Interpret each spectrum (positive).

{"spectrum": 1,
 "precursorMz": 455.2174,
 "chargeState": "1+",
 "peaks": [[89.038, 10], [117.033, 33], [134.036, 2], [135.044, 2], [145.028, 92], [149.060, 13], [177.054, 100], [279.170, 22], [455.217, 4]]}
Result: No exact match. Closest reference: Diferuloyl putrescine, COc1cc(C=CC(=O)NCCCCNC(=O)C=Cc2ccc(O)c(OC)c2)ccc1O ([M+H]+ 441.2020), shifted by +14.0157 (+CH2). (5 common, 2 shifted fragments) Likely C25H30N2O6, observed as [M+H]+. The formula is firmer than the structure. CE 27.5.
Annotated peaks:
  455.217 C25H31N2O6+ (precursor)
  279.170 C15H23N2O3+
  177.054 C10H9O3+
  149.060 C9H9O2+
  145.028 C9H5O2+
  117.033 C8H5O+

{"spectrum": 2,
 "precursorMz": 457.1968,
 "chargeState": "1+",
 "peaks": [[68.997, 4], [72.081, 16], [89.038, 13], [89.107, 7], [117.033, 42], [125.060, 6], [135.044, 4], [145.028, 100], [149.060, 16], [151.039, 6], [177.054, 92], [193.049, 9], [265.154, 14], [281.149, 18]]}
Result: Likely formula C24H28N2O7 ([M+H]+, ion C24H29N2O7+). Class: Cinnamic acids and derivatives. CE 27.5.
Annotated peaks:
  281.149 C14H21N2O4+
  265.154 C14H21N2O3+
  193.049 C10H9O4+
  177.054 C10H9O3+
  151.039 C8H7O3+
  149.060 C9H9O2+
  145.028 C9H5O2+
  125.060 C7H9O2+
  117.033 C8H5O+
  89.107 C4H13N2+
  89.038 C7H5+
  72.081 C4H10N+
  68.997 C3HO2+

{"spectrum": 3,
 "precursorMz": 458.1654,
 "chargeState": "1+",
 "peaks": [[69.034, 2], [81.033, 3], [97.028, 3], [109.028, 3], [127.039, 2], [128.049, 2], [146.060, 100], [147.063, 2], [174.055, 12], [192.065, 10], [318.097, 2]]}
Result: Tentative composition C20H28NO11+. CE 27.5.
Annotated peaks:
  192.065 C10H10NO3+
  174.055 C10H8NO2+
  146.060 C9H8NO+

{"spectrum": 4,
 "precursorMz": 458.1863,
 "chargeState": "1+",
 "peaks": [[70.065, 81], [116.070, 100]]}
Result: Composition C17H32NO13+; not identified further. CE 27.5.
Annotated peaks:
  116.070 C5H10NO2+
  70.065 C4H8N+

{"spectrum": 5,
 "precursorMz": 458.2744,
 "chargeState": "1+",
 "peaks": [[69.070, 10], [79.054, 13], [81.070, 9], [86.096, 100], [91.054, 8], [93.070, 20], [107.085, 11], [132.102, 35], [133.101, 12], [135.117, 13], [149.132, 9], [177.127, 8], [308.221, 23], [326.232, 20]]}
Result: Composition C23H40NO8+; not identified further. CE 27.5.
Annotated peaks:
  326.232 C18H32NO4+
  308.221 C18H30NO3+
  177.127 C12H17O+
  149.132 C11H17+
  135.117 C10H15+
  133.101 C10H13+
  132.102 C6H14NO2+
  107.085 C8H11+
  93.070 C7H9+
  91.054 C7H7+
  86.096 C5H12N+
  81.070 C6H9+
  79.054 C6H7+
  69.070 C5H9+

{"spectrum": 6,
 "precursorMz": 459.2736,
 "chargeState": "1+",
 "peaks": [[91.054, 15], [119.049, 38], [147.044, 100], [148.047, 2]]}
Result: Composition C27H39O6+; not identified further. CE 27.5.
Annotated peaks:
  147.044 C9H7O2+
  119.049 C8H7O+
  91.054 C7H7+

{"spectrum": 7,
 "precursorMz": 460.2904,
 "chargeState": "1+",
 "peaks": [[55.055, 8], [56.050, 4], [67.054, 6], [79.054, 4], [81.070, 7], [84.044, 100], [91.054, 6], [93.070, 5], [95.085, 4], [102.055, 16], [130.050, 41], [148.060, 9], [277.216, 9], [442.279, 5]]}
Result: Likely formula C23H41NO8 ([M+H]+, ion C23H42NO8+). Class: Carboxylic acids and derivatives. CE 27.5.
Annotated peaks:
  442.279 C23H40NO7+
  277.216 C18H29O2+
  148.060 C5H10NO4+
  130.050 C5H8NO3+
  102.055 C4H8NO2+
  93.070 C7H9+
  91.054 C7H7+
  84.044 C4H6NO+
  81.070 C6H9+
  79.054 C6H7+
  67.054 C5H7+
  56.050 C3H6N+
  55.055 C4H7+

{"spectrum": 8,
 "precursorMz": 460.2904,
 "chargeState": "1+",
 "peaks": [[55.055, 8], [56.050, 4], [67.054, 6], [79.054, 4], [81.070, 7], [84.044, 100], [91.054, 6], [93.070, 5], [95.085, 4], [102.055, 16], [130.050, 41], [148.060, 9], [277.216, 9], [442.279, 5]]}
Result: Likely formula C23H41NO8 ([M+H]+, ion C23H42NO8+). Class: Carboxylic acids and derivatives. CE 27.5.
Annotated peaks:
  442.279 C23H40NO7+
  277.216 C18H29O2+
  148.060 C5H10NO4+
  130.050 C5H8NO3+
  102.055 C4H8NO2+
  93.070 C7H9+
  91.054 C7H7+
  84.044 C4H6NO+
  81.070 C6H9+
  79.054 C6H7+
  67.054 C5H7+
  56.050 C3H6N+
  55.055 C4H7+

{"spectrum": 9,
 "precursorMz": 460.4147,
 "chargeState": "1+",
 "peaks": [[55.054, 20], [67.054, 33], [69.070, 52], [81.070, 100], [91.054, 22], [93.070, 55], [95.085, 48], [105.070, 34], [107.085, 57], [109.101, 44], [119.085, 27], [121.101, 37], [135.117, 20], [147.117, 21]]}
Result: Likely formula C30H50O2 ([M+NH4]+, ion C30H54NO2+). Class: Prenol lipids. CE 27.5.
Annotated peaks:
  147.117 C11H15+
  135.117 C10H15+
  121.101 C9H13+
  119.085 C9H11+
  109.101 C8H13+
  107.085 C8H11+
  105.070 C8H9+
  95.085 C7H11+
  93.070 C7H9+
  91.054 C7H7+
  81.070 C6H9+
  69.070 C5H9+
  67.054 C5H7+
  55.054 C4H7+
Candidates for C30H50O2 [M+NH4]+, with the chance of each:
  0.20 diepoxysqualene, CC(=CCCC=C(C)CCC=C(C)CCC1OC1(C)C)CCC=C(C)CCC1OC1(C)C
  0.03 CC(=CCCC=C(C)CCC1OC1(C)C)CCC=C(C)CCC=C(C)CCC1OC1(C)C
  0.77 not listed

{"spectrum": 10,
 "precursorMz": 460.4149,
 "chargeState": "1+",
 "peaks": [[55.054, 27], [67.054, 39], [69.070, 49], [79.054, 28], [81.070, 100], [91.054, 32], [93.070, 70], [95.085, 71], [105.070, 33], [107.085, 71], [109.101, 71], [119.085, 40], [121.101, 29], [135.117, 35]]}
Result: Likely formula C30H50O2 ([M+NH4]+, ion C30H54NO2+). Class: Prenol lipids. CE 27.5.
Annotated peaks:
  135.117 C10H15+
  121.101 C9H13+
  119.085 C9H11+
  109.101 C8H13+
  107.085 C8H11+
  105.070 C8H9+
  95.085 C7H11+
  93.070 C7H9+
  91.054 C7H7+
  81.070 C6H9+
  79.054 C6H7+
  69.070 C5H9+
  67.054 C5H7+
  55.054 C4H7+
Candidates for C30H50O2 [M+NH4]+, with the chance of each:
  0.20 diepoxysqualene, CC(=CCCC=C(C)CCC=C(C)CCC1OC1(C)C)CCC=C(C)CCC1OC1(C)C
  0.03 CC(=CCCC=C(C)CCC1OC1(C)C)CCC=C(C)CCC=C(C)CCC1OC1(C)C
  0.77 not listed

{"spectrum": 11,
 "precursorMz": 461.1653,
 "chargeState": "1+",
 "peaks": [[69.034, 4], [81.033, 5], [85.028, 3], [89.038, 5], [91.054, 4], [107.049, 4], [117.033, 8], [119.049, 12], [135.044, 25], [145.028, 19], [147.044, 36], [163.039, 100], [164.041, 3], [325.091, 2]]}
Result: Composition C20H29O12+; not identified further. Class: Fatty Acyls. CE 27.5.
Annotated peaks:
  163.039 C9H7O3+
  147.044 C9H7O2+
  145.028 C9H5O2+
  135.044 C8H7O2+
  119.049 C8H7O+
  117.033 C8H5O+
  107.049 C7H7O+
  89.038 C7H5+
  81.033 C5H5O+

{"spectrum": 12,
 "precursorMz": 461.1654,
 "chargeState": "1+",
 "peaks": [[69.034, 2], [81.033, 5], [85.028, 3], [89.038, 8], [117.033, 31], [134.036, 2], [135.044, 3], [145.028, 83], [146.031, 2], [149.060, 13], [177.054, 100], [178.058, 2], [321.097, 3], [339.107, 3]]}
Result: Likely formula C20H28O12 ([M+H]+, ion C20H29O12+). CE 27.5.
Annotated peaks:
  177.054 C10H9O3+
  149.060 C9H9O2+
  145.028 C9H5O2+
  117.033 C8H5O+
  89.038 C7H5+
  81.033 C5H5O+
Candidates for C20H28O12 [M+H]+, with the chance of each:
  0.23 COc1cc(C=CC(=O)OCC2OC(OCC(O)C(O)CO)C(O)C(O)C2O)ccc1O (in silico)
  0.77 not listed

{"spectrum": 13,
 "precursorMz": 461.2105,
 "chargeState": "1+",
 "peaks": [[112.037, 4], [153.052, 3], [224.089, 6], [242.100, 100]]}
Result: Composition C18H34N2NaO10+; not identified further. CE 27.5.
Annotated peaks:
  242.100 C9H17NNaO5+
  224.089 C9H15NNaO4+
  112.037 C3H7NNaO2+

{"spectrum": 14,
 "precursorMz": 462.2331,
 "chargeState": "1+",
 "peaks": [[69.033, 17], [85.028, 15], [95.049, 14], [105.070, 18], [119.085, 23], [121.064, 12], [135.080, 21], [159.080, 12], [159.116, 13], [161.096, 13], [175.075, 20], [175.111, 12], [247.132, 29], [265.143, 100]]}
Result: Likely formula C21H32O10 ([M+NH4]+, ion C21H36NO10+). Class: Prenol lipids. CE 27.5.
Annotated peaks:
  265.143 C15H21O4+
  247.132 C15H19O3+
  175.111 C12H15O+
  175.075 C11H11O2+
  161.096 C11H13O+
  159.116 C12H15+
  159.080 C11H11O+
  135.080 C9H11O+
  121.064 C8H9O+
  119.085 C9H11+
  105.070 C8H9+
  95.049 C6H7O+
  85.028 C4H5O2+
  69.033 C4H5O+
Candidates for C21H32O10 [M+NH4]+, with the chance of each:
  0.26 dihydrophaseic acid 4-O-glucoside, CC(C=CC1(O)C2(C)COC1(C)CC(OC1OC(CO)C(O)C(O)C1O)C2)=CC(=O)O
  0.05 CC1C2(OC3OC(CO)C(O)C(O)C3O)CC34CC(=O)OC3(CC(O)C4C)C1(C)CO2
  0.69 not listed

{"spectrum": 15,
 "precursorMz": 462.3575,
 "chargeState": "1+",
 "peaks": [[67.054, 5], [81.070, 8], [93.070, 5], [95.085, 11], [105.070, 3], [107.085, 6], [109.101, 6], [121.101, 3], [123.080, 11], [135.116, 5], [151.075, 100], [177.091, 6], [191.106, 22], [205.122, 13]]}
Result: Composition C28H48NO4+; not identified further. Class: Prenol lipids. CE 27.5.
Annotated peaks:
  205.122 C13H17O2+
  191.106 C12H15O2+
  177.091 C11H13O2+
  151.075 C9H11O2+
  135.116 C10H15+
  123.080 C8H11O+
  109.101 C8H13+
  107.085 C8H11+
  95.085 C7H11+
  93.070 C7H9+
  81.070 C6H9+
  67.054 C5H7+

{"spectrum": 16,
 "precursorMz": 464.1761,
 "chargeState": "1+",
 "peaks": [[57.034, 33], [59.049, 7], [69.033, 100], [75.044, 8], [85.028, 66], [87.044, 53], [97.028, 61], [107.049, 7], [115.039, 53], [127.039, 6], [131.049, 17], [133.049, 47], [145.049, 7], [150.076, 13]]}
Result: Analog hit: osmanthuside H | OCC1(O)COC(OCC2OC(OCCc3ccc(O)cc3)C(O)C(O)C2O)C1O | [M+NH4]+ | delta +13.9793 | +O -H2. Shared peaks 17, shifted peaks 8. Ion C19H30NO12+, neutral C19H26O12. Likely change: CH2 oxidized to a carbonyl. Treat the relationship as a lead only. CE 27.5.
Annotated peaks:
  150.076 C5H12NO4+
  145.049 C6H9O4+
  133.049 C5H9O4+
  131.049 C9H7O+
  127.039 C6H7O3+
  115.039 C5H7O3+
  107.049 C7H7O+
  97.028 C5H5O2+
  87.044 C4H7O2+
  85.028 C4H5O2+
  69.033 C4H5O+
  59.049 C3H7O+
  57.034 C3H5O+

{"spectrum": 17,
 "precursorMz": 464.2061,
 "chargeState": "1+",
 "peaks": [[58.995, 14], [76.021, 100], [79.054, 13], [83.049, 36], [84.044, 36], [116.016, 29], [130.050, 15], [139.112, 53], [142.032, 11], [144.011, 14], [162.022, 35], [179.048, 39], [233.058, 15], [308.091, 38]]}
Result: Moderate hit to 4-hydroxynonenal glutathione, CCCCCC(O)C(CC=O)SCC(NC(=O)CCC(N)C(=O)O)C(=O)NCC(=O)O; C19H33N3O8S as [M+H]+. The formula is firmer than the structure. Belongs to Carboxylic acids and derivatives. CE 27.5.
Annotated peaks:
  308.091 C10H18N3O6S+
  233.058 C8H13N2O4S+
  162.022 C5H8NO3S+
  139.112 C9H15O+
  130.050 C5H8NO3+
  116.016 C4H6NOS+
  84.044 C4H6NO+
  83.049 C5H7O+
  76.021 C2H6NS+

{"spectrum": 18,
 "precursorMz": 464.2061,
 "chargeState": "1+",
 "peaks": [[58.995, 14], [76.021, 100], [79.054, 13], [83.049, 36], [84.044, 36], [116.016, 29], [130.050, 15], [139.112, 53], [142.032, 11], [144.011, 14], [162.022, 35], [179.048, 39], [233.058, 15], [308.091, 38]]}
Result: Level 3: C19H33N3O8S | [M+H]+ | 4-hydroxynonenal glutathione or isomer | CCCCCC(O)C(CC=O)SCC(NC(=O)CCC(N)C(=O)O)C(=O)NCC(=O)O. Class: Organic acids and derivatives / Carboxylic acids and derivatives. CE 27.5.
Annotated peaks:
  308.091 C10H18N3O6S+
  233.058 C8H13N2O4S+
  162.022 C5H8NO3S+
  139.112 C9H15O+
  130.050 C5H8NO3+
  116.016 C4H6NOS+
  84.044 C4H6NO+
  83.049 C5H7O+
  76.021 C2H6NS+

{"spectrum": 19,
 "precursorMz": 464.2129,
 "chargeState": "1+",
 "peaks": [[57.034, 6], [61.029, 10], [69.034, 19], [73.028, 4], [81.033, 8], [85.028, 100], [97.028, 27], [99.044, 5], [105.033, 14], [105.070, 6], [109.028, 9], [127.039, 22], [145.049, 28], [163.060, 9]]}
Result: Likely formula C20H30O11 ([M+NH4]+, ion C20H34NO11+). Class: Organooxygen compounds. CE 27.5.
Annotated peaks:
  163.060 C6H11O5+
  145.049 C6H9O4+
  127.039 C6H7O3+
  109.028 C6H5O2+
  105.070 C8H9+
  105.033 C7H5O+
  99.044 C5H7O2+
  97.028 C5H5O2+
  85.028 C4H5O2+
  81.033 C5H5O+
  73.028 C3H5O2+
  69.034 C4H5O+
  61.029 C2H5O2+
  57.034 C3H5O+
Candidates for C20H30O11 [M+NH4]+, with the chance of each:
  0.13 OCC1OC(OCC2OC(OCCc3ccccc3)C(O)C(O)C2O)C(O)C(O)C1O
  0.07 Phenethyl sophoroside, OCC1OC(OC2C(OCCc3ccccc3)OC(CO)C(O)C2O)C(O)C(O)C1O
  0.80 not listed

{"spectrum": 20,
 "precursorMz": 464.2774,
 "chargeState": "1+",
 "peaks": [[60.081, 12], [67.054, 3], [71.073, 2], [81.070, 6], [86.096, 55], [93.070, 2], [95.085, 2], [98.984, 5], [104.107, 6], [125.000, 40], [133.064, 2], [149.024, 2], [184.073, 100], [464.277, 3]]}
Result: Fragments are those of a lysophosphatidylcholine. Mass fits LPC 14:2, C22H42NO7P, as [M+H]+. CE 27.5.
Annotated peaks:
  464.277 C22H43NO7P+ (precursor)
  184.073 C5H15NO4P+
  125.000 C2H6O4P+
  104.107 C5H14NO+
  98.984 H4O4P+
  86.096 C5H12N+
  81.070 C6H9+
  60.081 C3H10N+

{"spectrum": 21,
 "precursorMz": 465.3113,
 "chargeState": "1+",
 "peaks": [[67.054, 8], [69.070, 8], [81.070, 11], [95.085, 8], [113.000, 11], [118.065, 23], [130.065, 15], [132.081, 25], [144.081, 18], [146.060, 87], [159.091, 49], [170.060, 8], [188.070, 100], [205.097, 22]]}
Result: Likely formula C29H40N2O3 ([M+H]+, ion C29H41N2O3+). CE 27.5.
Annotated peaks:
  205.097 C11H13N2O2+
  188.070 C11H10NO2+
  170.060 C11H8NO+
  159.091 C10H11N2+
  146.060 C9H8NO+
  144.081 C10H10N+
  132.081 C9H10N+
  130.065 C9H8N+
  118.065 C8H8N+
  95.085 C7H11+
  81.070 C6H9+
  69.070 C5H9+
  67.054 C5H7+

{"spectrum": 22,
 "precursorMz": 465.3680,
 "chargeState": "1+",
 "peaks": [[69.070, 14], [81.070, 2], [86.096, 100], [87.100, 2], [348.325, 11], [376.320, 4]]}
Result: Likely formula C27H48N2O4 ([M+H]+, ion C27H49N2O4+). Class: Carboxylic acids and derivatives. CE 27.5.
Annotated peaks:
  348.325 C23H42NO+
  86.096 C5H12N+
  69.070 C5H9+

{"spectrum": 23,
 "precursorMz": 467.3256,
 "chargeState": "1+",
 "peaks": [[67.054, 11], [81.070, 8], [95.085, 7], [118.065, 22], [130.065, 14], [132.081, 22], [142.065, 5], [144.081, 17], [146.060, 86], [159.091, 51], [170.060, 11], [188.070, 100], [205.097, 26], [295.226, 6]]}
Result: Likely formula C29H42N2O3 ([M+H]+, ion C29H43N2O3+). CE 27.5.
Annotated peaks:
  295.226 C18H31O3+
  205.097 C11H13N2O2+
  188.070 C11H10NO2+
  170.060 C11H8NO+
  159.091 C10H11N2+
  146.060 C9H8NO+
  144.081 C10H10N+
  142.065 C10H8N+
  132.081 C9H10N+
  130.065 C9H8N+
  118.065 C8H8N+
  95.085 C7H11+
  81.070 C6H9+
  67.054 C5H7+

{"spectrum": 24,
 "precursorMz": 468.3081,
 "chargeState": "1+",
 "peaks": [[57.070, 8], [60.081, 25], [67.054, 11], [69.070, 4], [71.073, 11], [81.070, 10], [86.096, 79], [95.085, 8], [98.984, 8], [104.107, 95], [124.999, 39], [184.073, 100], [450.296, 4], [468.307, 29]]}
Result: Lipid: LPC 14:0 (C22H46NO7P, [M+H]+). Branching and the place of the chain on the backbone are not determined. CE 27.5.
Annotated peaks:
  468.307 C22H47NO7P+ (precursor)
  450.296 C22H45NO6P+
  184.073 C5H15NO4P+
  124.999 C2H6O4P+
  104.107 C5H14NO+
  98.984 H4O4P+
  95.085 C7H11+
  86.096 C5H12N+
  81.070 C6H9+
  69.070 C5H9+
  67.054 C5H7+
  60.081 C3H10N+
  57.070 C4H9+

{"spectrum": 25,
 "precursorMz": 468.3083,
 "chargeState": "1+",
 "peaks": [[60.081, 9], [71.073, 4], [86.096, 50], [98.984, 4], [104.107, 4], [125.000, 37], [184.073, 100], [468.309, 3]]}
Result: lysophosphatidylcholine; LPC 14:0; C22H46NO7P; [M+H]+. CE 27.5.
Annotated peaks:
  468.309 C22H47NO7P+ (precursor)
  184.073 C5H15NO4P+
  125.000 C2H6O4P+
  104.107 C5H14NO+
  98.984 H4O4P+
  86.096 C5H12N+
  60.081 C3H10N+

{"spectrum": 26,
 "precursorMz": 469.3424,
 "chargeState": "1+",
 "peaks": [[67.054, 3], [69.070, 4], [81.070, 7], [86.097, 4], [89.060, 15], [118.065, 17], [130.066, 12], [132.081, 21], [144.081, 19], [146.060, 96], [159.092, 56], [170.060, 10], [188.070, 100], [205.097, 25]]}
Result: Composition C29H45N2O3+; not identified further. CE 27.5.
Annotated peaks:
  205.097 C11H13N2O2+
  188.070 C11H10NO2+
  170.060 C11H8NO+
  159.092 C10H11N2+
  146.060 C9H8NO+
  144.081 C10H10N+
  132.081 C9H10N+
  130.066 C9H8N+
  118.065 C8H8N+
  86.097 C5H12N+
  81.070 C6H9+

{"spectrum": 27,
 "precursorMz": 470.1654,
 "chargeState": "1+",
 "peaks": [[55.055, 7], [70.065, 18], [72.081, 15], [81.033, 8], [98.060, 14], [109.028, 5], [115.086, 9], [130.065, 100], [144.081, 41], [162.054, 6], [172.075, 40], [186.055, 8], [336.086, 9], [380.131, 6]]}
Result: Composition C21H28NO11+; not identified further. CE 27.5.
Annotated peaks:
  336.086 C19H14NO5+
  186.055 C11H8NO2+
  172.075 C11H10NO+
  162.054 C9H8NO2+
  144.081 C10H10N+
  130.065 C9H8N+
  109.028 C6H5O2+
  98.060 C5H8NO+
  81.033 C5H5O+
  72.081 C4H10N+
  70.065 C4H8N+
  55.055 C4H7+

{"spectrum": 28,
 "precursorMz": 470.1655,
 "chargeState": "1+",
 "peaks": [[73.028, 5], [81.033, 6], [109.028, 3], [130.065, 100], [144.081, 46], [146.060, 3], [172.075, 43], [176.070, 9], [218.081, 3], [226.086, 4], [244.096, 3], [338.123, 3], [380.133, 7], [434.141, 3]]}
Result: Composition C21H28NO11+; not identified further. CE 27.5.
Annotated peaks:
  380.133 C18H22NO8+
  176.070 C10H10NO2+
  172.075 C11H10NO+
  144.081 C10H10N+
  130.065 C9H8N+
  81.033 C5H5O+
  73.028 C3H5O2+

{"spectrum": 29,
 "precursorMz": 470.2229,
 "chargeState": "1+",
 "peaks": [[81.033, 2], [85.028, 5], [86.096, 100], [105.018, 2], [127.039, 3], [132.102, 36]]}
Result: The ion is best explained as C19H36NO12+. CE 27.5.
Annotated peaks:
  85.028 C4H5O2+

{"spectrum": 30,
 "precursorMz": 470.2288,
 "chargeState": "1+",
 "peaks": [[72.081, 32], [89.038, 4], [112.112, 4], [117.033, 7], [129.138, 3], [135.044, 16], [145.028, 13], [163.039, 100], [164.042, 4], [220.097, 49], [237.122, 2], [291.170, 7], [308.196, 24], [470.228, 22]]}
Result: C25H31N3O6, [M+H]+: Di-caffeoyl-spermidine or an isomer (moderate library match). O=C(C=Cc1ccc(O)c(O)c1)NCCCCNCCCNC(=O)C=Cc1ccc(O)c(O)c1. CE 27.5.
Annotated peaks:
  470.228 C25H32N3O6+ (precursor)
  308.196 C16H26N3O3+
  291.170 C16H23N2O3+
  220.097 C12H14NO3+
  163.039 C9H7O3+
  129.138 C7H17N2+

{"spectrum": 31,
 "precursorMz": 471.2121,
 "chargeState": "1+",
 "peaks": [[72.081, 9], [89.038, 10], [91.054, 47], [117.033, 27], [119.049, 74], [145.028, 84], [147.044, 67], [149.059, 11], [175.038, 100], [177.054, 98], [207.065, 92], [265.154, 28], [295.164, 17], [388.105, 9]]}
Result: Likely formula C25H30N2O7 ([M+H]+, ion C25H31N2O7+). CE 27.5.
Annotated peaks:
  295.164 C15H23N2O4+
  265.154 C14H21N2O3+
  207.065 C11H11O4+
  177.054 C10H9O3+
  175.038 C10H7O3+
  149.059 C9H9O2+
  147.044 C9H7O2+
  145.028 C9H5O2+
  119.049 C8H7O+
  117.033 C8H5O+
  91.054 C7H7+
  89.038 C7H5+
  72.081 C4H10N+
Candidates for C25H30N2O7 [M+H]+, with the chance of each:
  0.16 COc1cc(C=CC(=O)NCCCCNC(=O)C=Cc2cc(OC)c(O)c(OC)c2)ccc1O (in silico)
  0.03 COc1cc(C=CC(=O)N(CCCCN)C(=O)C=Cc2cc(OC)c(O)c(OC)c2)ccc1O (in silico)
  0.81 not listed

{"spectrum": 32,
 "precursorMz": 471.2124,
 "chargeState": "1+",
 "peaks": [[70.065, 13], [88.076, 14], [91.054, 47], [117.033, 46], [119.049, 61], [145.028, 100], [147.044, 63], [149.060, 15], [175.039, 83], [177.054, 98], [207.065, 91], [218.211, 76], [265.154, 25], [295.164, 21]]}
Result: Likely formula C25H30N2O7 ([M+H]+, ion C25H31N2O7+). CE 27.5.
Annotated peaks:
  295.164 C15H23N2O4+
  265.154 C14H21N2O3+
  207.065 C11H11O4+
  177.054 C10H9O3+
  175.039 C10H7O3+
  149.060 C9H9O2+
  147.044 C9H7O2+
  145.028 C9H5O2+
  119.049 C8H7O+
  117.033 C8H5O+
  91.054 C7H7+
  88.076 C4H10NO+
  70.065 C4H8N+
Candidates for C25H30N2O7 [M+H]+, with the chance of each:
  0.16 COc1cc(C=CC(=O)NCCCCNC(=O)C=Cc2cc(OC)c(O)c(OC)c2)ccc1O (in silico)
  0.03 COc1cc(C=CC(=O)N(CCCCN)C(=O)C=Cc2cc(OC)c(O)c(OC)c2)ccc1O (in silico)
  0.81 not listed

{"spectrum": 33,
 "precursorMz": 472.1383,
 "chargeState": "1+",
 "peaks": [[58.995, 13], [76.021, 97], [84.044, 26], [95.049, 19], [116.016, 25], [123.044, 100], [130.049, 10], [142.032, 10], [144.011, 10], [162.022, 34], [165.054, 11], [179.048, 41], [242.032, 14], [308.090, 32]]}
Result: Likely formula C19H25N3O9S ([M+H]+, ion C19H26N3O9S+). Class: Carboxylic acids and derivatives. CE 27.5.
Annotated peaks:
  242.032 C6H12NO7S+
  165.054 C9H9O3+
  162.022 C5H8NO3S+
  144.011 C5H6NO2S+
  142.032 C6H8NOS+
  130.049 C5H8NO3+
  123.044 C7H7O2+
  116.016 C4H6NOS+
  95.049 C6H7O+
  84.044 C4H6NO+
  76.021 C2H6NS+
  58.995 C2H3S+

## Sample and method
Study organism: Zea mays
Mass spectrometer: Q Exactive
Dataset: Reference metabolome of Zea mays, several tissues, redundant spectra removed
